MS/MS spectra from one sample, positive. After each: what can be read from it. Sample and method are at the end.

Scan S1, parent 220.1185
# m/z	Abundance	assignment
60.0448	6
69.0702	3	C5H9+ loss of C4H9NO5
72.0447	8	C3H6NO+ loss of C6H12O4
85.0649	8	C5H9O+ loss of C4H9NO4
86.0965	6	C5H12N+ loss of C4H6O5
90.0550	100	C3H8NO2+ loss of C6H10O3
91.0582	3
95.0492	4	C6H7O+ loss of C3H11NO4
98.0237	8	C4H4NO2+ loss of C5H14O3
103.0754	8	C5H11O2+ loss of C4H7NO3
116.0342	16	C4H6NO3+ loss of C5H12O2
124.0757	12	C7H10NO+ loss of C2H8O4
132.1019	5
142.0863	7	C7H12NO2+ loss of C2H6O3
173.1285	3
174.1124	3	C8H16NO3+ loss of CH2O2
175.0866	6
184.0968	22	C9H14NO3+ loss of 2 H2O
202.1072	30	C9H16NO4+ loss of H2O
202.1432	4
203.1105	4
220.1180	30	C9H18NO5+ (precursor)
Call: [M+H]+ of pantothenic acid (C9H17NO5); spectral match. CC(C)(CO)C(O)C(=O)NCCC(=O)O. (Organic oxygen compounds > Organooxygen compounds). Elutes at 0.6 min.

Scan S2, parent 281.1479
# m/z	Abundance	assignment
55.0548	4	C4H7+
60.0813	3	C3H10N+
70.0655	10	C4H8N+
72.0811	36	C4H10N+
84.0809	28	C5H10N+ loss of C9H11NO4
86.0965	8	C5H12N+ loss of C9H9NO4
87.0442	23	C4H7O2+ loss of C10H14N2O2
101.0597	3	C5H9O2+ loss of C9H12N2O2
114.0661	4
116.0708	5	C5H10NO2+ loss of C9H11NO2
120.0809	5	C8H10N+ loss of C6H11NO4
122.0712	6
123.0790	12
128.0708	3	C6H10NO2+ loss of C8H11NO2
130.0861	6	C6H12NO2+ loss of C8H9NO2
132.0655	4	C5H10NO3+ loss of C9H11NO
134.0598	5	C8H8NO+ loss of C6H13NO3
136.0756	18	C8H10NO+ loss of C6H11NO3
137.0793	4
149.1071	8	C9H13N2+ loss of C5H8O4
165.0549	3	C9H9O3+ loss of C5H12N2O
166.0728	6	C8H10N2O2+•
176.0708	6	C10H10NO2+ loss of C4H11NO2
177.1026	8	C10H13N2O+ loss of C4H8O3
182.0805	5	C9H12NO3+ loss of C5H9NO
192.0654	3	C10H10NO3+ loss of C4H11NO
195.1127	34	C10H15N2O2+ loss of C4H6O2
235.1084	3	C12H15N2O3+ loss of C2H6O
235.1438	11	C13H19N2O2+ loss of CH2O2
236.0907	3	C12H14NO4+ loss of C2H7N
262.1547	3
263.1022	3
263.1391	3	C14H19N2O3+ loss of H2O
264.0869	3
264.1264	3
281.1494	100	C14H21N2O4+ (precursor)
Call: Ion C14H21N2O4+, likely [M+H]+ of C14H20N2O4; structure open. Elutes at 0.6 min.

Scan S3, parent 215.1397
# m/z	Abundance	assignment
55.0546	5	C4H7+ loss of C6H12N2O3
70.0654	18	C4H8N+ loss of C6H11NO3
72.0810	55	C4H10N+ loss of C6H9NO3
74.0715	3
83.0493	5	C5H7O+ loss of C5H12N2O2
84.0445	3
84.0810	14	C5H10N+ loss of C5H9NO3
86.0601	5	C4H8NO+ loss of C6H11NO2
86.0965	12	C5H12N+ loss of C5H7NO3
88.0758	8	C4H10NO+ loss of C6H9NO2
98.0600	4	C5H8NO+ loss of C5H11NO2
111.0440	6	C6H7O2+ loss of C4H12N2O
114.0661	4
116.0706	100	C5H10NO2+ loss of C5H9NO
117.0740	6
124.0759	4
125.0709	6	C6H9N2O+ loss of C4H10O2
126.0548	4
128.0706	7	C6H10NO2+ loss of C4H9NO
139.0388	3
140.0705	3
142.0863	3
144.1021	7	C7H14NO2+ loss of C3H5NO
151.0755	3
152.0706	9	C8H10NO2+ loss of C2H9NO
154.0863	4
168.0654	7
169.0492	22
169.0612	16
170.0813	8	C8H12NO3+ loss of C2H7N
180.0657	4
196.0968	4
197.0445	4
198.0757	11
198.1123	3
215.1393	20	C10H19N2O3+ (precursor)
Call: Ion formula C10H19N2O3+; adduct and structure open. Elutes at 0.6 min.

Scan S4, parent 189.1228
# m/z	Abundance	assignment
60.0448	4
69.0702	3
70.0655	7	C4H8N+ loss of C4H9NO3
75.0556	10	C2H7N2O+ loss of C6H10O2
84.0444	4
84.0809	8	C5H10N+ loss of C3H7NO3
86.0965	100	C5H12N+ loss of C3H5NO3
87.0997	6
100.0757	13	C5H10NO+ loss of C3H7NO2
114.0664	5
132.1019	63	C6H14NO2+ loss of C2H3NO
133.1054	5
142.0863	6	C7H12NO2+ loss of CH5NO
143.1179	57	C7H15N2O+ loss of CH2O2
144.1218	4
156.0894	4
189.1249	3	C8H17N2O3+ (precursor)
Call: Ion C8H17N2O3+, likely [M+H]+ of C8H16N2O3; structure open. Class: Carboxylic acids and derivatives. Elutes at 0.6 min.
Possible structures for C8H16N2O3 [M+H]+ (probability): 0.15 Gly-Ile, CCC(C)C(NC(=O)CN)C(=O)O | 0.12 Gly-Leu, CC(C)CC(NC(=O)CN)C(=O)O | 0.73 none of these

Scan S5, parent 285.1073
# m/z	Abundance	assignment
70.0655	15	C4H8N+
72.0811	7	C4H10N+
84.0809	25	C5H10N+
86.0965	5	C5H12N+ loss of C7H5NO6
112.0757	3
116.0706	6	C5H10NO2+ loss of C7H7NO4
128.0713	4
130.0861	8	C6H12NO2+ loss of C6H5NO4
136.0756	17	C8H10NO+ loss of C4H7NO5
140.0708	4
152.0708	9	C8H10NO2+ loss of C4H7NO4
156.0810	7	C11H10N+ loss of CH7NO6
161.0710	8	C9H9N2O+ loss of C3H8O5
176.0703	3
178.0867	4	C10H12NO2+ loss of C2H5NO4
180.0656	47	C9H10NO3+ loss of C3H7NO3
181.0695	5
182.0812	35	C9H12NO3+ loss of C3H5NO3
183.0869	4
192.0658	5	C10H10NO3+ loss of C2H7NO3
194.0812	5	C10H12NO3+ loss of C2H5NO3
204.0656	4	C11H10NO3+ loss of CH7NO3
207.0765	22	C10H11N2O3+ loss of C2H6O3
208.0605	100	C10H10NO4+ loss of C2H7NO2
209.0640	13
222.0764	35	C11H12NO4+ loss of CH5NO2
223.0793	4
225.0871	38	C10H13N2O4+ loss of C2H4O2
226.0901	7
232.0604	38	C12H10NO4+ loss of 2 H2O + NH3
233.0636	5
249.0866	6	C12H13N2O4+ loss of 2 H2O
250.0708	76	C12H12NO5+ loss of H2O + NH3
251.0741	12
268.0815	5	C12H14NO6+ loss of NH3
285.1098	4	C12H17N2O6+ (precursor)
Call: Ion formula C12H17N2O6+; adduct and structure open. Elutes at 0.6 min.

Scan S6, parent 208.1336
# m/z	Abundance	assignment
55.0547	4	C4H7+ loss of C8H11NO2
58.0656	3	C3H8N+ loss of C9H10O2
59.0496	1	C3H7O+ loss of C9H11NO
60.0812	8	C3H10N+ loss of C9H8O2
70.0655	3	C4H8N+ loss of C8H10O2
72.0811	3	C4H10N+ loss of C8H8O2
79.0543	2	C6H7+ loss of C6H11NO2
83.0493	2	C5H7O+ loss of C7H11NO
84.0809	7	C5H10N+ loss of C7H8O2
84.9598	2
86.0965	2	C5H12N+ loss of C7H6O2
87.0441	4	C4H7O2+ loss of C8H11N
101.0598	6	C5H9O2+ loss of C7H9N
103.0392	3
103.0542	9	C8H7+ loss of C4H11NO2
107.0491	8	C7H7O+ loss of C5H11NO
108.0444	3	C6H6NO+ loss of C6H12O
108.0808	16	C7H10N+ loss of C5H8O2
109.0478	2
109.0841	2
120.0807	1	C8H10N+ loss of C4H8O2
121.0645	2	C8H9O+ loss of C4H9NO
131.0492	22	C9H7O+ loss of C3H11NO
132.0526	2
148.1117	3	C10H14N+ loss of C2H4O2
149.0599	12	C9H9O2+ loss of C3H9N
150.0651	2
162.0548	4
162.0911	1	C10H12NO+ loss of C2H6O
180.0651	2
184.9691	3
190.0501	1
190.1076	4
191.1175	2
203.9385	1
208.1332	100	C12H18NO2+ (precursor)
Call: Ion formula C12H18NO2+; adduct and structure open. Elutes at 0.6 min.

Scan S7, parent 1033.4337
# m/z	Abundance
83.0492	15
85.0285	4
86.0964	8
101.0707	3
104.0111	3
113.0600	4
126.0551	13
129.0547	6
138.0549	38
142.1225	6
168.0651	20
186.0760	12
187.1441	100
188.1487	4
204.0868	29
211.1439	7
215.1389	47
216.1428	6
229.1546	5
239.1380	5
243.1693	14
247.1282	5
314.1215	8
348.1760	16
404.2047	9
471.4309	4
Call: No annotation. Elutes at 0.6 min.

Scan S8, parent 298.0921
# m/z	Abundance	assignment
70.0654	13	C4H8N+
72.0810	4	C4H10N+
84.0809	22	C5H10N+
86.0965	9	C5H12N+
87.0442	8	C4H7O2+
110.0713	4
116.0707	5	C5H10NO2+ loss of C8H6O5
126.0550	6	C6H8NO2+ loss of C7H8O5
130.0866	6	C6H12NO2+ loss of C7H4O5
148.0758	4	C9H10NO+ loss of C4H6O6
178.0862	11	C10H12NO2+ loss of C3H4O5
192.0290	54	C9H6NO4+ loss of C4H10O3
192.1008	8	C11H14NO2+ loss of C2H2O5
193.0326	7
194.0812	16	C10H12NO3+ loss of C3H4O4
195.1127	5
199.1076	4
205.0493	5	C11H9O4+ loss of C2H7NO3
216.0656	5	C12H10NO3+ loss of CH6O4
218.0452	12	C11H8NO4+ loss of C2H8O3
221.0921	12
222.0762	32	C11H12NO4+ loss of C2H4O3
232.0603	18	C12H10NO4+ loss of CH6O3
236.0915	8	C12H14NO4+ loss of CH2O3
239.1027	14
244.0602	18	C13H10NO4+ loss of 3 H2O
246.0759	14
250.0708	4	C12H12NO5+ loss of CH4O2
254.1499	6
262.0707	52	C13H12NO5+ loss of 2 H2O
263.0740	8
264.0862	30
276.0745	5
280.0814	10	C13H14NO6+ loss of H2O
280.1192	5
298.0917	100	C13H16NO7+ (precursor)
Call: Best ion formula, uncertain: C13H16NO7+. Elutes at 0.7 min.

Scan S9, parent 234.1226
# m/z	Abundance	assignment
56.0500	8	C3H6N+ loss of C9H10N2O2
57.0703	3
60.0449	3
70.0654	16	C4H8N+ loss of C8H8N2O2
71.0495	3
72.0810	5	C4H10N+ loss of C8H6N2O2
74.0603	79	C3H8NO+ loss of C9H8N2O
84.0809	17	C5H10N+ loss of C7H6N2O2
84.9599	3
85.0763	3
86.0966	36	C5H12N+ loss of C7H4N2O2
87.0999	3
88.0757	3
97.0759	7	C5H9N2+ loss of C7H7NO2
107.0491	9	C7H7O+ loss of C5H9N3O
113.9639	3
116.0702	3
117.0698	8	C9H9+ loss of C3H7N3O2
121.0651	3
131.0494	6	C9H7O+ loss of C3H9N3O
131.0600	3
132.1019	22
133.0648	32	C9H9O+ loss of C3H7N3O
135.0803	3
145.0649	32	C10H9O+ loss of C2H7N3O
150.0553	6	C8H8NO2+ loss of C4H8N2
153.0905	3
161.0598	21	C10H9O2+ loss of C2H7N3
163.0752	5	C10H11O2+ loss of C2H5N3
187.1432	11
188.0934	12	C11H12N2O+•
189.0546	19
189.1014	3
199.0391	3
217.0973	46	C12H13N2O2+ loss of NH3
234.1239	100	C12H16N3O2+ (precursor)
Call: Ion formula C12H16N3O2+; adduct and structure open. Elutes at 0.7 min.

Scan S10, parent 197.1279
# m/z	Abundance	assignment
56.9652	4
58.0654	13	C3H8N+ loss of C7H9NO2
67.0545	4	C5H7+ loss of C5H10N2O2
70.0654	11	C4H8N+ loss of C6H9NO2
72.0809	11	C4H10N+ loss of C6H7NO2
81.0335	8	C5H5O+ loss of C5H12N2O
84.0809	21	C5H10N+ loss of C5H7NO2
85.0286	7	C4H5O2+ loss of C6H12N2
86.0965	5	C5H12N+ loss of C5H5NO2
91.0540	4	C7H7+ loss of C3H10N2O2
93.0700	19	C7H9+ loss of C3H8N2O2
95.0492	4	C6H7O+ loss of C4H10N2O
95.0602	9	C5H7N2+ loss of C5H10O2
97.0760	27	C5H9N2+ loss of C5H8O2
105.0699	4	C8H9+ loss of C2H8N2O2
107.0490	11	C7H7O+ loss of C3H10N2O
109.0644	10	C7H9O+ loss of C3H8N2O
110.0599	7	C6H8NO+ loss of C4H9NO
114.0661	11
119.0490	8	C8H7O+ loss of C2H10N2O
123.0805	4	C8H11O+ loss of C2H6N2O
124.0758	10	C7H10NO+ loss of C3H7NO
126.0546	4	C6H8NO2+ loss of C4H9N
136.0758	47	C8H10NO+ loss of C2H7NO
137.0598	36	C8H9O2+ loss of C2H8N2
140.1433	4
150.0917	8	C9H12NO+ loss of CH5NO
151.0759	15	C9H11O2+ loss of CH6N2
151.1231	4	C9H15N2+ loss of CH2O2
152.0706	17	C8H10NO2+ loss of C2H7N
172.9531	7
174.9848	25
179.0693	15
179.1186	14	C10H15N2O+ loss of H2O
180.1016	10	C10H14NO2+ loss of NH3
197.1283	100	C10H17N2O2+ (precursor)
Call: Ion formula C10H17N2O2+; adduct and structure open. Elutes at 0.7 min.

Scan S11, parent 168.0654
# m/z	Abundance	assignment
56.9653	4
69.0702	100	C5H9+ loss of C3HNO3
70.0655	12	C4H8N+ loss of C4H2O3
70.0734	6
84.0808	3
84.9598	89
95.0491	8	C6H7O+ loss of C2H3NO2
97.0648	6	C6H9O+ loss of C2HNO2
102.9702	18
112.0756	19	C6H10NO+ loss of C2O2
116.9661	6
120.9807	6
122.0598	3
123.0440	28	C7H7O2+ loss of CH3NO
126.0551	3
139.9819	3
140.0342	13	C6H6NO3+ loss of C2H4
140.0706	96	C7H10NO2+ loss of CO
141.0550	5	C7H9O3+ loss of HCN
141.0741	8
143.9970	3
150.0554	5	C8H8NO2+ loss of H2O
168.0655	20	C8H10NO3+ (precursor)
Call: Ion formula C8H10NO3+; adduct and structure open. Elutes at 0.7 min.

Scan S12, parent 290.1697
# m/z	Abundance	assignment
57.0340	11	C3H5O+
60.0448	9	C2H6NO+
69.0337	26	C4H5O+
70.0655	27	C4H8N+
72.0810	93	C4H10N+
74.0603	10	C3H8NO+
81.0338	10	C5H5O+
83.0492	20	C5H7O+
84.0809	84	C5H10N+
86.0602	100	C4H8NO+
86.0965	62	C5H12N+
90.9766	23
100.0757	8	C5H10NO+ loss of C7H14N2O4
102.0549	20	C4H8NO2+ loss of C8H16N2O3
110.0711	10	C5H8N3+ loss of C7H16O5
111.0441	46	C6H7O2+ loss of C6H17N3O3
113.0709	8	C5H9N2O+ loss of C7H15NO4
116.0702	23	C5H10NO2+ loss of C7H14N2O3
118.0860	92	C5H12NO2+ loss of C7H12N2O3
120.0810	18	C8H10N+ loss of C4H14N2O5
127.0866	23	C6H11N2O+ loss of C6H13NO4
129.0546	11	C6H9O3+ loss of C6H15N3O2
130.0864	21	C6H12NO2+ loss of C6H12N2O3
131.0817	26	C5H11N2O2+ loss of C7H13NO3
132.0655	86	C5H10NO3+ loss of C7H14N2O2
132.1018	27	C6H14NO2+ loss of C6H10N2O3
144.1016	20	C7H14NO2+ loss of C5H10N2O3
154.0863	9	C8H12NO2+ loss of C4H12N2O3
159.0762	21	C6H11N2O3+ loss of C6H13NO2
173.0919	45	C7H13N2O3+ loss of C5H11NO2
245.0959	10
245.1485	19	C11H21N2O4+ loss of CH3NO
246.1592	21
266.0361	41
273.0958	10
284.0474	24
Call: Ion C12H24N3O5+, likely [M+H]+ of C12H23N3O5; structure open. Elutes at 0.7 min.

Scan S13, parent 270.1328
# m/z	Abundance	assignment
67.0547	3	C5H7+
70.0655	6	C4H8N+
72.0809	2	C4H10N+ loss of C9H10O5
84.0810	4	C5H10N+ loss of C8H10O5
85.0649	13	C5H9O+ loss of C8H11NO4
86.0964	2	C5H12N+ loss of C8H8O5
87.0440	1	C4H7O2+ loss of C9H13NO3
98.0598	2	C5H8NO+ loss of C8H12O4
110.0710	2
120.0806	1	C8H10N+ loss of C5H10O5
125.0472	2
127.0387	3	C6H7O3+ loss of C7H13NO2
128.0707	1
128.1064	3	C7H14NO+ loss of C6H6O4
140.0705	26	C7H10NO2+ loss of C6H10O3
148.1123	3	C10H14N+ loss of C3H6O5
183.1492	6
211.1440	22
212.1467	3
224.1282	27	C12H18NO3+ loss of CH2O2
225.1314	4
253.1190	1
253.1670	3
270.1330	100	C13H20NO5+ (precursor)
Call: Ion formula C13H20NO5+; adduct and structure open. Another ion of the same compound would help confirm this. Elutes at 0.8 min.

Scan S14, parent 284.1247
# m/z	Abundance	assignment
70.0655	30	C4H8N+
72.0811	12	C4H10N+
84.0443	4	C4H6NO+
84.0809	41	C5H10N+
86.0966	16	C5H12N+ loss of C7H6N2O5
110.0714	11	C5H8N3+ loss of C7H10O5
114.0661	5	C4H8N3O+ loss of C8H10O4
116.0707	5	C5H10NO2+ loss of C7H8N2O3
128.0705	4
130.0866	12	C6H12NO2+ loss of C6H6N2O3
134.0955	7	C9H12N+ loss of C3H6N2O5
136.0754	5	C8H10NO+ loss of C4H8N2O4
138.0185	11	C6H4NO3+ loss of C6H14N2O2
142.1225	5	C8H16NO+ loss of C4H2N2O4
154.0863	10	C8H12NO2+ loss of C4H6N2O3
178.0864	5	C10H12NO2+ loss of C2H6N2O3
180.0662	5	C9H10NO3+ loss of C3H8N2O2
188.0709	5	C11H10NO2+ loss of CH8N2O3
194.0809	5	C10H12NO3+ loss of C2H6N2O2
195.1132	5	C10H15N2O2+ loss of C2H3NO3
203.0815	40	C11H11N2O2+ loss of CH7NO3
204.0848	4
206.0459	4
208.0604	15	C10H10NO4+ loss of C2H8N2O
221.0920	17	C11H13N2O3+ loss of CH5NO2
222.0759	9	C11H12NO4+ loss of CH6N2O
238.0716	8	C11H12NO5+ loss of CH6N2
238.1190	5	C11H16N3O3+ loss of CH2O2
241.1180	13	C11H17N2O4+ loss of HNCO
242.0330	20
249.0868	100	C12H13N2O4+ loss of H2O + NH3
250.0682	5
250.0904	14
260.0437	12
267.0971	37	C12H15N2O5+ loss of NH3
284.1219	17	C12H18N3O5+ (precursor)
Call: Ion formula C12H18N3O5+; adduct and structure open. Elutes at 0.8 min.

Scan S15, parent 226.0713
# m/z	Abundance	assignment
55.0548	5	C4H7+ loss of C6H5NO5
69.0702	7	C5H9+ loss of C5H3NO5
70.0655	50	C4H8N+ loss of C6H4O5
82.0652	10	C5H8N+ loss of C5H4O5
84.0445	7	C4H6NO+ loss of C6H6O4
84.0808	21
86.0602	6	C4H8NO+ loss of C6H4O4
86.0965	7
87.0440	8	C4H7O2+ loss of C6H5NO3
90.9766	6
101.0596	5	C5H9O2+ loss of C5H3NO3
105.0699	8	C8H9+ loss of C2H3NO5
110.0601	6	C6H8NO+ loss of C4H4O4
116.0704	11
124.0758	5	C7H10NO+ loss of C3H2O4
126.0552	12	C6H8NO2+ loss of C4H4O3
136.0757	26	C8H10NO+ loss of C2H2O4
139.0027	9
140.0705	18	C7H10NO2+ loss of C3H2O3
147.1163	6
152.0705	44	C8H10NO2+ loss of C2H2O3
154.0872	12	C8H12NO2+ loss of C2O3
161.1076	11
162.0552	7	C9H8NO2+ loss of CH2O2 + H2O
164.0703	7	C9H10NO2+ loss of CH2O3
167.0698	6	C9H11O3+ loss of CHNO2
179.1177	11
180.0655	100	C9H10NO3+ loss of CH2O2
181.0710	10
181.0971	7
182.0812	45	C9H12NO3+ loss of CO2
208.0599	23	C10H10NO4+ loss of H2O
208.0951	4
209.0923	9
210.0759	6
226.0712	98	C10H12NO5+ (precursor)
Call: Ion C10H12NO5+, likely [M+H]+ of C10H11NO5; structure open. Elutes at 0.8 min.

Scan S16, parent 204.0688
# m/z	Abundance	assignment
58.9955	6	C2H3S+ loss of C6H11NO3
60.0448	14	C2H6NO+ loss of C6H8O2S
69.0702	7	C5H9+ loss of C3H5NO3S
70.0652	6	C4H8N+ loss of C4H6O3S
72.0810	14	C4H10N+ loss of C4H4O3S
73.0649	6	C4H9O+ loss of C4H5NO2S
82.0652	39	C5H8N+ loss of C3H6O3S
84.0445	12	C4H6NO+ loss of C4H8O2S
84.0808	14	C5H10N+ loss of C3H4O3S
84.9597	7
86.0060	12	C3H4NS+ loss of C5H10O3
86.0964	24	C5H12N+ loss of C3H2O3S
86.9899	5	C3H3OS+ loss of C5H11NO2
96.0442	3
100.0393	10	C4H6NO2+ loss of C4H8OS
105.0004	9	C3H5O2S+ loss of C5H9NO
112.1118	6	C7H14N+ loss of CO3S
120.0808	10	C8H10N+ loss of H4O3S
126.0549	24	C6H8NO2+ loss of C2H6OS
128.9507	3
129.1386	5
132.0115	16	C4H6NO2S+ loss of C4H8O
132.1021	12	C6H14NO2+ loss of C2OS
136.0616	11
138.0547	7	C7H8NO2+ loss of CH6OS
140.0528	35	C7H10NS+ loss of CH2O2 + H2O
144.0652	7	C6H10NO3+ loss of C2H4S
149.1071	6
163.9403	6
168.1014	11
181.9511	5
186.0583	100	C8H12NO2S+ loss of H2O
186.1123	21
187.0612	11
204.0690	36	C8H14NO3S+ (precursor)
Call: Ion formula C8H14NO3S+; adduct and structure open. Class: Carboxylic acids and derivatives. Elutes at 0.8 min.

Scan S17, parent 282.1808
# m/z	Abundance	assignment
56.0500	7	C3H6N+
70.0655	72	C4H8N+
72.0812	23	C4H10N+
81.0700	7	C6H9+
84.0445	7	C4H6NO+ loss of C10H18N2O2
84.0808	59	C5H10N+ loss of C9H14N2O3
86.0606	8	C4H8NO+ loss of C10H16N2O2
86.0966	20	C5H12N+ loss of C9H12N2O3
87.0444	8	C4H7O2+ loss of C10H17N3O
93.0691	6	C7H9+ loss of C7H15N3O3
101.0599	6	C5H9O2+ loss of C9H15N3O
104.0526	7
110.0714	44	C5H8N3+ loss of C9H16O3
111.0916	6	C6H11N2+ loss of C8H13NO3
114.0658	9	C4H8N3O+ loss of C10H16O2
120.0809	12	C8H10N+ loss of C6H14N2O3
123.0436	6	C7H7O2+ loss of C7H17N3O
128.0706	22	C6H10NO2+ loss of C8H14N2O
130.0861	11	C6H12NO2+ loss of C8H12N2O
136.0868	20	C7H10N3+ loss of C7H14O3
137.0594	13	C8H9O2+ loss of C6H15N3O
153.1401	6
154.0863	20	C8H12NO2+ loss of C6H12N2O
156.0768	11	C6H10N3O2+ loss of C8H14O
192.1005	6
195.1128	8	C10H15N2O2+ loss of C4H9NO
220.0978	7
222.0761	10
236.1769	36	C13H22N3O+ loss of CH2O2
237.1232	9	C12H17N2O3+ loss of C2H7N
237.1975	12
246.8555	6
264.0848	8
265.1201	6
265.1535	9	C14H21N2O3+ loss of NH3
282.1813	100	C14H24N3O3+ (precursor)
Call: Ion C14H24N3O3+, likely [M+H]+ of C14H23N3O3; structure open. Class: Carboxylic acids and derivatives. Elutes at 0.8 min.
Possible structures for C14H23N3O3 [M+H]+ (probability): 0.15 His-C8:0, CCCCCCCC(=O)NC(Cc1ncc[nH]1)C(=O)O | 0.05 3-(1H-imidazol-5-yl)-2-(octanoylamino)propanoic acid, CCCCCCCC(=O)NC(Cc1cnc[nH]1)C(=O)O | 0.80 none of these

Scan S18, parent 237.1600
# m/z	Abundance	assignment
55.0548	12	C4H7+ loss of C9H14N2O2
58.0655	5	C3H8N+ loss of C10H13NO2
70.0655	5	C4H8N+ loss of C9H13NO2
72.0811	51	C4H10N+ loss of C9H11NO2
83.0493	5	C5H7O+ loss of C8H14N2O
84.0809	7	C5H10N+ loss of C8H11NO2
86.0965	4	C5H12N+ loss of C8H9NO2
101.0598	19	C5H9O2+ loss of C8H12N2
116.0706	3
121.0648	16	C8H9O+ loss of C5H12N2O
123.0914	3
132.0476	3
137.1073	30	C8H13N2+ loss of C5H8O2
149.0597	34	C9H9O2+ loss of C4H12N2
150.0631	4
177.0543	3
183.9116	3
192.0644	27
213.9226	9
220.1333	89	C13H18NO2+ loss of NH3
221.1368	14
237.1597	100	C13H21N2O2+ (precursor)
Call: Ion C13H21N2O2+, likely [M+H]+ of C13H20N2O2; structure open. Elutes at 0.9 min.
Possible structures for C13H20N2O2 [M+H]+ (probability): 0.23 N-(4-aminobutyl)-3-(4-hydroxyphenyl)propanimidic acid, NCCCCNC(=O)CCc1ccc(O)cc1 | 0.12 N-(4-aminobutyl)-3-(2-hydroxyphenyl)propanamide, NCCCCNC(=O)CCc1ccccc1O | 0.65 none of these

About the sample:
Sample origin: Mus musculus
Acquired on: Q Exactive
Study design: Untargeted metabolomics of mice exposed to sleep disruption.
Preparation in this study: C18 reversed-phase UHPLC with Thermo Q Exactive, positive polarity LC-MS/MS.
Run details: method: C18 reversed-phase UHPLC, positive mode, Q Exactive; treatment: sleep disruption (group not specified); strain: C57BL/6N
Dataset: ONR MouseStudy
MassIVE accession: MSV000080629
